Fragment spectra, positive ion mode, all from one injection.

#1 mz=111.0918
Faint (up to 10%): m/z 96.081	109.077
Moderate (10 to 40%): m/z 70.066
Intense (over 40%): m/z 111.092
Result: The ion is C6H11N2+. Retention time: 0.5 min.
Peak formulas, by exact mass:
- m/z 111.092 C6H11N2+ precursor
- m/z 70.066 C4H8N+ (C2H3N lost)

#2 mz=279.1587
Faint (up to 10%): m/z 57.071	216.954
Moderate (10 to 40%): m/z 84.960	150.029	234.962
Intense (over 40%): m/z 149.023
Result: C16H23O4+; most likely C16H22O4 as [M+H]+. No structure assigned. Likely class: Benzene and substituted derivatives. Retention time: 0.6 min.
Peak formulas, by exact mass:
- m/z 149.023 C8H5O3+
- m/z 57.071 C4H9+
Chance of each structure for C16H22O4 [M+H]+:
- 0.30 Dibutyl phthalate, CCCCOC(=O)c1ccccc1C(=O)OCCCC
- 0.15 Diisobutyl phthalate, CC(C)COC(=O)c1ccccc1C(=O)OCC(C)C
- 0.03 MEHP, CCCCC(CC)COC(=O)c1ccccc1C(=O)O
- 0.52 other

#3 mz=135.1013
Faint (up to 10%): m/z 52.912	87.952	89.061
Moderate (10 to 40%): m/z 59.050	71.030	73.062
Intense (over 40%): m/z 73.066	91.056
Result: C6H15O3+; most likely C6H14O3 as [M+H]+. No structure assigned. Retention time: 1.0 min.
Peak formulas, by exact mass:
- m/z 89.061 C4H9O2+ (C2H6O lost)
- m/z 73.066 C4H9O+ (C2H6O2 lost)
- m/z 59.050 C3H7O+ (C3H8O2 lost)
Chance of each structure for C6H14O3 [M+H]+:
- 0.30 2-(2-Ethoxyethoxy)ethanol, CCOCCOCCO
- 0.14 Diglyme, COCCOCCOC
- 0.09 1,2,6-Hexanetriol, OCCCCC(O)CO
- 0.47 other

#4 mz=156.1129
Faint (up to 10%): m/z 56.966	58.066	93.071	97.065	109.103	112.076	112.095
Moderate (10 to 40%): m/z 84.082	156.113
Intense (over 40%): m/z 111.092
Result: C7H14N3O+; most likely C7H13N3O as [M+H]+. No structure assigned. Likely class: Carboxylic acids and derivatives. Retention time: 1.1 min.
Peak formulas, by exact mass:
- m/z 156.113 C7H14N3O+ precursor
- m/z 112.076 C6H10NO+ (CH4N2 lost)
- m/z 111.092 C6H11N2+ (CH3NO lost)
- m/z 97.065 C6H9O+ (CH5N3 lost)
- m/z 84.082 C5H10N+ (C2H4N2O lost)
- m/z 58.066 C3H8N+ (C4H6N2O lost)

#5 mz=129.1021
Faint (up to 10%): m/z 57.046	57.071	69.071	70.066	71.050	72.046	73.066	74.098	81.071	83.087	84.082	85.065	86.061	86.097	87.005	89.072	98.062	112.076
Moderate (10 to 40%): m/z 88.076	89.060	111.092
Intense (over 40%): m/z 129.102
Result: The ion is C6H13N2O+. Retention time: 1.1 min.
Peak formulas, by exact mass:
- m/z 129.102 C6H13N2O+ precursor
- m/z 112.076 C6H10NO+ (NH3 lost)
- m/z 111.092 C6H11N2+ (H2O lost)
- m/z 98.062 C5H8NO+ (CH5N lost)
- m/z 89.072 C3H9N2O+ (C3H4 lost)
- m/z 88.076 C4H10NO+ (C2H3N lost)
- m/z 86.097 C5H12N+ (HNCO lost)
- m/z 86.061 C4H8NO+ (C2H5N lost)
- m/z 85.065 C5H9O+ (CH4N2 lost)
- m/z 84.082 C5H10N+ (CH3NO lost)
- m/z 74.098 C4H12N+ (C2HNO lost)
- m/z 73.066 C4H9O+ (C2H4N2 lost)
- m/z 72.046 C3H6NO+ (C3H7N lost)
- m/z 71.050 C4H7O+ (C2H6N2 lost)
- m/z 70.066 C4H8N+ (C2H5NO lost)
- m/z 69.071 C5H9+ (CH4N2O lost)
- m/z 57.071 C4H9+ (C2H4N2O lost)
- m/z 57.046 C2H5N2+ (C4H8O lost)

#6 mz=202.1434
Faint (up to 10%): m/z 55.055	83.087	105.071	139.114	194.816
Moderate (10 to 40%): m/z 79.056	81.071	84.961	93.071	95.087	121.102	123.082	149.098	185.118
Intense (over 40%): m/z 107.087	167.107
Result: C10H20NO3+; most likely C10H16O3 as [M+NH4]+. No structure assigned. Likely class: Lactones. Retention time: 1.2 min.
Peak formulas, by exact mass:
- m/z 185.118 C10H17O3+ (NH3 lost)
- m/z 167.107 C10H15O2+ (H2O + NH3 lost)
- m/z 149.098 C10H13O+ (2 H2O + NH3 lost)
- m/z 123.082 C8H11O+ (C2H9NO2 lost)
- m/z 121.102 C9H13+ (CH7NO3 lost)
- m/z 107.087 C8H11+ (C2H9NO3 lost)
- m/z 105.071 C8H9+ (C2H11NO3 lost)
- m/z 95.087 C7H11+
- m/z 93.071 C7H9+
- m/z 83.087 C6H11+
- m/z 81.071 C6H9+
- m/z 79.056 C6H7+
- m/z 55.055 C4H7+
Chance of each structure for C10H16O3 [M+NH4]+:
- 0.17 CC(=O)CCCCC1CCC(=O)O1 (in silico)
- 0.03 CC(=O)CCC1CC(=O)OC1(C)C
- 0.03 6,6-dimethyl-5-(2-oxopropyl)oxan-2-one, CC(=O)CC1CCC(=O)OC1(C)C
- 0.77 other

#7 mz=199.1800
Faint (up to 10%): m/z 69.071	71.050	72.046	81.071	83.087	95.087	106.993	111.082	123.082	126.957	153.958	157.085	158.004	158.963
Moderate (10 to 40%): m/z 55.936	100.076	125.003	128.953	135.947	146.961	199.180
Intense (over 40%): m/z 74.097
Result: C11H23N2O+; most likely C11H22N2O as [M+H]+. No structure assigned. Likely class: Organic carbonic acids and derivatives. Retention time: 1.4 min.
Peak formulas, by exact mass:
- m/z 199.180 C11H23N2O+ precursor
- m/z 111.082 C7H11O+ (C4H12N2 lost)
- m/z 100.076 C5H10NO+ (C6H13N lost)
- m/z 95.087 C7H11+
- m/z 83.087 C6H11+
- m/z 81.071 C6H9+
- m/z 74.097 C4H12N+
- m/z 72.046 C3H6NO+
- m/z 71.050 C4H7O+
- m/z 69.071 C5H9+
Chance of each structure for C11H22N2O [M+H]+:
- 0.45 3-cyclohexyl-1,1-diethylurea, CCN(CC)C(=O)NC1CCCCC1
- 0.55 other

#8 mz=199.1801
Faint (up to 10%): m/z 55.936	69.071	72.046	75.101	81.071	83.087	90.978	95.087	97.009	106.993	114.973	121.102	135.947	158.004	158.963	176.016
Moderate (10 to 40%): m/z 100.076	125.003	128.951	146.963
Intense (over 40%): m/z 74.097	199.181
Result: C11H23N2O+; most likely C11H22N2O as [M+H]+. No structure assigned. Likely class: Organic carbonic acids and derivatives. Retention time: 1.8 min.
Peak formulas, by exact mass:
- m/z 199.181 C11H23N2O+ precursor
- m/z 121.102 C9H13+ (C2H10N2O lost)
- m/z 100.076 C5H10NO+ (C6H13N lost)
- m/z 95.087 C7H11+
- m/z 83.087 C6H11+
- m/z 81.071 C6H9+
- m/z 74.097 C4H12N+
- m/z 72.046 C3H6NO+
- m/z 69.071 C5H9+
Chance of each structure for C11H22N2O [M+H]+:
- 0.36 3-cyclohexyl-1,1-diethylurea, CCN(CC)C(=O)NC1CCCCC1
- 0.64 other

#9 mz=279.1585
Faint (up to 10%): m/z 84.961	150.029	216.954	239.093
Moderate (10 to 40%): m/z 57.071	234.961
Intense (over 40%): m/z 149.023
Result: C16H23O4+; most likely C16H22O4 as [M+H]+. No structure assigned. Likely class: Benzene and substituted derivatives. Retention time: 2.5 min.
Peak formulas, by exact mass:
- m/z 149.023 C8H5O3+
- m/z 57.071 C4H9+
Chance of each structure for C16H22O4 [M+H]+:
- 0.30 Dibutyl phthalate, CCCCOC(=O)c1ccccc1C(=O)OCCCC
- 0.15 Diisobutyl phthalate, CC(C)COC(=O)c1ccccc1C(=O)OCC(C)C
- 0.03 MEHP, CCCCC(CC)COC(=O)c1ccccc1C(=O)O
- 0.52 other

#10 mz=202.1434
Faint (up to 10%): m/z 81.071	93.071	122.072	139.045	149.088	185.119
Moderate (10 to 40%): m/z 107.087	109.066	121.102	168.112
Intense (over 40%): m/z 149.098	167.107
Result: C10H20NO3+; most likely C10H16O3 as [M+NH4]+. No structure assigned. Likely class: Lactones. Retention time: 3.3 min.
Peak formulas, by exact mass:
- m/z 185.119 C10H17O3+ (NH3 lost)
- m/z 167.107 C10H15O2+ (H2O + NH3 lost)
- m/z 149.098 C10H13O+ (2 H2O + NH3 lost)
- m/z 121.102 C9H13+ (CH7NO3 lost)
- m/z 109.066 C7H9O+ (C3H11NO2 lost)
- m/z 107.087 C8H11+ (C2H9NO3 lost)
- m/z 93.071 C7H9+
- m/z 81.071 C6H9+
Chance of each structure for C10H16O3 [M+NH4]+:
- 0.17 CC(=O)CCCCC1CCC(=O)O1 (in silico)
- 0.03 CC(=O)CCC1CC(=O)OC1(C)C
- 0.03 6,6-dimethyl-5-(2-oxopropyl)oxan-2-one, CC(=O)CC1CCC(=O)OC1(C)C
- 0.77 other

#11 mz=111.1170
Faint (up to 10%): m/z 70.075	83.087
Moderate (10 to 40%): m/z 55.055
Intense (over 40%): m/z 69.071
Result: The ion is C8H15+. Retention time: 3.3 min.
Peak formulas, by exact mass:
- m/z 83.087 C6H11+ (C2H4 lost)
- m/z 69.071 C5H9+ (C3H6 lost)
- m/z 55.055 C4H7+ (C4H8 lost)

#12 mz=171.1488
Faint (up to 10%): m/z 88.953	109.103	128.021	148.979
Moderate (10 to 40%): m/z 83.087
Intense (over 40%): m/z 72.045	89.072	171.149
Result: C9H19N2O+; most likely C9H18N2O as [M+H]+. No structure assigned. Retention time: 4.3 min.
Peak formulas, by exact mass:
- m/z 171.149 C9H19N2O+ precursor
- m/z 109.103 C8H13+ (CH6N2O lost)
- m/z 89.072 C3H9N2O+ (C6H10 lost)
- m/z 83.087 C6H11+ (C3H8N2O lost)
- m/z 72.045 C3H6NO+ (C6H13N lost)
Chance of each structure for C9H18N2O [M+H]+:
- 0.49 3-Cyclohexyl-1,1-dimethylurea, CN(C)C(=O)NC1CCCCC1
- 0.51 other

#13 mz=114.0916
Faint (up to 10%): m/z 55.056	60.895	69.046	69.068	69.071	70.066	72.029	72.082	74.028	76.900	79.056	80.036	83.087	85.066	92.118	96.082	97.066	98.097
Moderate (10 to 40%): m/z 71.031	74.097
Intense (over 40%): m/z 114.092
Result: C6H12NO+; most likely C6H11NO as [M+H]+. No structure assigned. Retention time: 4.6 min.
Peak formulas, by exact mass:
- m/z 114.092 C6H12NO+ precursor
- m/z 97.066 C6H9O+ (NH3 lost)
- m/z 96.082 C6H10N+ (H2O lost)
- m/z 85.066 C5H9O+ (CH3N lost)
- m/z 79.056 C6H7+ (H2O + NH3 lost)
- m/z 72.082 C4H10N+ (C2H2O lost)
- m/z 70.066 C4H8N+ (C2H4O lost)
- m/z 69.071 C5H9+ (CH3NO lost)
- m/z 55.056 C4H7+ (C2H5NO lost)
Chance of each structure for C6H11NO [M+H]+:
- 0.39 Caprolactam, OC1=NCCCCC1
- 0.03 azepan-4-one, O=C1CCCNCC1
- 0.03 2-Acetylpyrrolidine, CC(=O)C1CCCN1
- 0.55 other

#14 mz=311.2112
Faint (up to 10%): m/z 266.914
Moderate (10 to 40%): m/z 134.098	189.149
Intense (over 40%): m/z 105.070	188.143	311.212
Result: The ion is C20H27N2O+. Likely class: Piperidines. Retention time: 5.2 min.
Peak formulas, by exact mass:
- m/z 311.212 C20H27N2O+ precursor
- m/z 188.143 C13H18N+
- m/z 134.098 C9H12N+
- m/z 105.070 C8H9+

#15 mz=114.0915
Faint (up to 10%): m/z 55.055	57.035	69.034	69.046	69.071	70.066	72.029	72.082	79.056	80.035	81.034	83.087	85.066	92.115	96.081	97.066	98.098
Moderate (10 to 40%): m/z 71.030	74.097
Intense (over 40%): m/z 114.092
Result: C6H12NO+; most likely C6H11NO as [M+H]+. No structure assigned. Retention time: 5.5 min.
Peak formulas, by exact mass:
- m/z 114.092 C6H12NO+ precursor
- m/z 97.066 C6H9O+ (NH3 lost)
- m/z 96.081 C6H10N+ (H2O lost)
- m/z 85.066 C5H9O+ (CH3N lost)
- m/z 79.056 C6H7+ (H2O + NH3 lost)
- m/z 72.082 C4H10N+ (C2H2O lost)
- m/z 70.066 C4H8N+ (C2H4O lost)
- m/z 69.071 C5H9+ (CH3NO lost)
- m/z 69.034 C4H5O+ (C2H7N lost)
- m/z 57.035 C3H5O+ (C3H7N lost)
- m/z 55.055 C4H7+ (C2H5NO lost)
Chance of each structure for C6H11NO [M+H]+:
- 0.39 Caprolactam, OC1=NCCCCC1
- 0.03 azepan-4-one, O=C1CCCNCC1
- 0.03 2-Acetylpyrrolidine, CC(=O)C1CCCN1
- 0.55 other

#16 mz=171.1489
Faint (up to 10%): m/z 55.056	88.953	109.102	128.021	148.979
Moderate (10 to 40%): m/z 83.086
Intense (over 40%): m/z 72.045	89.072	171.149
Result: C9H19N2O+; most likely C9H18N2O as [M+H]+. No structure assigned. Retention time: 5.7 min.
Peak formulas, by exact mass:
- m/z 171.149 C9H19N2O+ precursor
- m/z 109.102 C8H13+ (CH6N2O lost)
- m/z 89.072 C3H9N2O+ (C6H10 lost)
- m/z 83.086 C6H11+ (C3H8N2O lost)
- m/z 72.045 C3H6NO+ (C6H13N lost)
- m/z 55.056 C4H7+
Chance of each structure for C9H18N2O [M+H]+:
- 0.49 3-Cyclohexyl-1,1-dimethylurea, CN(C)C(=O)NC1CCCCC1
- 0.51 other

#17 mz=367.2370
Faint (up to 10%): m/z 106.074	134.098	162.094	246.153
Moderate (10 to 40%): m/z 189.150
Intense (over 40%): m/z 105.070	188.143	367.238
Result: C23H31N2O2+; most likely C23H30N2O2 as [M+H]+. No structure assigned. Retention time: 6.7 min.
Peak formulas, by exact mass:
- m/z 367.238 C23H31N2O2+ precursor
- m/z 188.143 C13H18N+
- m/z 162.094 C10H12NO+
- m/z 134.098 C9H12N+
- m/z 105.070 C8H9+

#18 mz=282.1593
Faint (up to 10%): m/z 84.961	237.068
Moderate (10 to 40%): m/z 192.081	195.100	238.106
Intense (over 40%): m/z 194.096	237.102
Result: C17H20N3O+; most likely C17H19N3O as [M+H]+. No structure assigned. Likely class: Benzazepines. Retention time: 7.6 min.
Peak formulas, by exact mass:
- m/z 237.102 C15H13N2O+ (C2H7N lost)
- m/z 194.096 C14H12N+ (C3H8N2O lost)
- m/z 192.081 C14H10N+ (C3H10N2O lost)
Chance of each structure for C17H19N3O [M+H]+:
- 0.14 CN(C)C1Cc2ccccc2N(C(N)=O)c2ccccc21 (in silico)
- 0.86 other

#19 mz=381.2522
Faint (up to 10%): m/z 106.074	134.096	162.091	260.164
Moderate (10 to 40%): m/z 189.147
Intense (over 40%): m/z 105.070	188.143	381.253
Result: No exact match. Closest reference: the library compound, CCCC(=O)N(c1ccc(O)cc1)C1CCN(CCc2ccccc2)CC1 ([M+H]+ 367.2380), shifted by +14.0157 (+CH2). 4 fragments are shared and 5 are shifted. Likely C24H32N2O2, observed as [M+H]+. Most simply one more CH2 (methylated form or homolog), position undetermined. The link is tentative. Retention time: 7.7 min.
Peak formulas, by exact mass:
- m/z 381.253 C24H33N2O2+ precursor
- m/z 260.164 C16H22NO2+
- m/z 188.143 C13H18N+
- m/z 162.091 C10H12NO+
- m/z 134.096 C9H12N+
- m/z 105.070 C8H9+

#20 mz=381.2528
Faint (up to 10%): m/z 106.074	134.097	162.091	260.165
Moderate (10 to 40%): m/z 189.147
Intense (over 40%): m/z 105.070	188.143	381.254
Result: C24H33N2O2+; most likely C24H32N2O2 as [M+H]+. No structure assigned. Likely class: Piperidines. Retention time: 8.0 min.
Peak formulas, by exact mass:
- m/z 381.254 C24H33N2O2+ precursor
- m/z 260.165 C16H22NO2+
- m/z 188.143 C13H18N+
- m/z 162.091 C10H12NO+
- m/z 134.097 C9H12N+
- m/z 105.070 C8H9+
Chance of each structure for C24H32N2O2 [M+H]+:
- 0.12 COc1ccc(N(C(=O)C(C)C)C2CCN(CCc3ccccc3)CC2)cc1 (in silico)
- 0.09 CCCC(=O)N(c1ccc(OC)cc1)C1CCN(CCc2ccccc2)CC1
- 0.03 CCCCC(=O)N(c1ccc(O)cc1)C1CCN(CCc2ccccc2)CC1 (in silico)
- 0.76 other

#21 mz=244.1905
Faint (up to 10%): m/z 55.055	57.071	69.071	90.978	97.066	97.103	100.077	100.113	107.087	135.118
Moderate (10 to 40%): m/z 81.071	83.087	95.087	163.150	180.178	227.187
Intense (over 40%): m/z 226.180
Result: C13H26NO3+; most likely C13H25NO3 as [M+H]+. No structure assigned. Likely class: Fatty Acyls. Retention time: 8.1 min.
Peak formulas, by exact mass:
- m/z 226.180 C13H24NO2+ (H2O lost)
- m/z 163.150 C12H19+ (CH7NO3 lost)
- m/z 135.118 C10H15+
- m/z 107.087 C8H11+
- m/z 100.113 C6H14N+
- m/z 100.077 C5H10NO+
- m/z 97.103 C7H13+
- m/z 97.066 C6H9O+
- m/z 95.087 C7H11+
- m/z 83.087 C6H11+
- m/z 81.071 C6H9+
- m/z 69.071 C5H9+
- m/z 57.071 C4H9+
- m/z 55.055 C4H7+
Chance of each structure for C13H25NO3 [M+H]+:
- 0.21 13-amino-13-oxotridecanoic acid, NC(=O)CCCCCCCCCCCC(=O)O (in silico)
- 0.79 other

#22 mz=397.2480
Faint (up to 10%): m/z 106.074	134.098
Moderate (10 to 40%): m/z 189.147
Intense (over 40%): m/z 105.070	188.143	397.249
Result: C24H33N2O3+; most likely C24H32N2O3 as [M+H]+. No structure assigned. Likely class: Piperidines. Retention time: 8.4 min.
Peak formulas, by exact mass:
- m/z 397.249 C24H33N2O3+ precursor
- m/z 188.143 C13H18N+
- m/z 134.098 C9H12N+
- m/z 105.070 C8H9+
Chance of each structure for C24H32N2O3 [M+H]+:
- 0.06 O=C(C(O)CCCO)N(c1ccccc1)C1CCN(CCc2ccccc2)CC1
- 0.04 COCCC(=O)N(c1ccc(OC)cc1)C1CCN(CCc2ccccc2)CC1 (in silico)
- 0.03 COc1ccc(N(C(=O)CCCO)C2CCN(CCc3ccccc3)CC2)cc1 (in silico)
- 0.87 other

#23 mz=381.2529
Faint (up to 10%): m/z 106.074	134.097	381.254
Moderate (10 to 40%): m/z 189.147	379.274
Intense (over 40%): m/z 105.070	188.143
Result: C24H33N2O2+; most likely C24H32N2O2 as [M+H]+. No structure assigned. Likely class: Piperidines. Retention time: 8.7 min.
Peak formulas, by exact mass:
- m/z 381.254 C24H33N2O2+ precursor
- m/z 188.143 C13H18N+
- m/z 134.097 C9H12N+
- m/z 105.070 C8H9+
Chance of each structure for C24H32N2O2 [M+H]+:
- 0.12 COc1ccc(N(C(=O)C(C)C)C2CCN(CCc3ccccc3)CC2)cc1 (in silico)
- 0.09 CCCC(=O)N(c1ccc(OC)cc1)C1CCN(CCc2ccccc2)CC1
- 0.03 CCCCC(=O)N(c1ccc(O)cc1)C1CCN(CCc2ccccc2)CC1 (in silico)
- 0.76 other

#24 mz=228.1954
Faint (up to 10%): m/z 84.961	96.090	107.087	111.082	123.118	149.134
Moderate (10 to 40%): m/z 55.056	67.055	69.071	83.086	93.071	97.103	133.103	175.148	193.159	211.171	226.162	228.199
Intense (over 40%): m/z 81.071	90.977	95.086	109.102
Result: The ion is C13H26NO2+. Retention time: 9.7 min.
Peak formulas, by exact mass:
- m/z 228.199 C13H26NO2+ precursor
- m/z 211.171 C13H23O2+ (NH3 lost)
- m/z 193.159 C13H21O+ (H2O + NH3 lost)
- m/z 175.148 C13H19+ (2 H2O + NH3 lost)
- m/z 149.134 C11H17+ (C2H9NO2 lost)
- m/z 133.103 C10H13+ (C3H13NO2 lost)
- m/z 123.118 C9H15+
- m/z 111.082 C7H11O+
- m/z 109.102 C8H13+
- m/z 107.087 C8H11+
- m/z 97.103 C7H13+
- m/z 95.086 C7H11+
- m/z 93.071 C7H9+
- m/z 83.086 C6H11+
- m/z 81.071 C6H9+
- m/z 69.071 C5H9+
- m/z 67.055 C5H7+
- m/z 55.056 C4H7+

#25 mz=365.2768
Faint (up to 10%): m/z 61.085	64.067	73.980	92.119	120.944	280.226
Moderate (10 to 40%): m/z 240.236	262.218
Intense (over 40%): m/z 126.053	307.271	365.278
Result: Lauramidopropyl betaine, CCCCCCCCCCCC(=O)NCCC[N+](C)(C)CC(=O)[O-] or a close isomer (C19H38N2O3, [M+Na]+). Likely class: Carboxylic acids and derivatives. Retention time: 10.6 min.
Peak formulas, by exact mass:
- m/z 365.278 C19H38N2NaO3+ precursor
- m/z 307.271 C17H36N2NaO+ (C2H2O2 lost)
- m/z 262.218 C17H28NO+
- m/z 126.053 C4H9NNaO2+
Chance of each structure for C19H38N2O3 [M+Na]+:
- 0.93 Lauramidopropyl betaine, CCCCCCCCCCCC(=O)NCCC[N+](C)(C)CC(=O)[O-]
- 0.07 other

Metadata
Species named by the depositors: Law enforcement seizures, Powder
Study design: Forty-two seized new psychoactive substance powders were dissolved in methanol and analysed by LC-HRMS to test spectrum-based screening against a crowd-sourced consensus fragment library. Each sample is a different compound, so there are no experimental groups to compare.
Sample: extract: methanol; material: seized new psychoactive substance powder dissolved in methanol
Dataset: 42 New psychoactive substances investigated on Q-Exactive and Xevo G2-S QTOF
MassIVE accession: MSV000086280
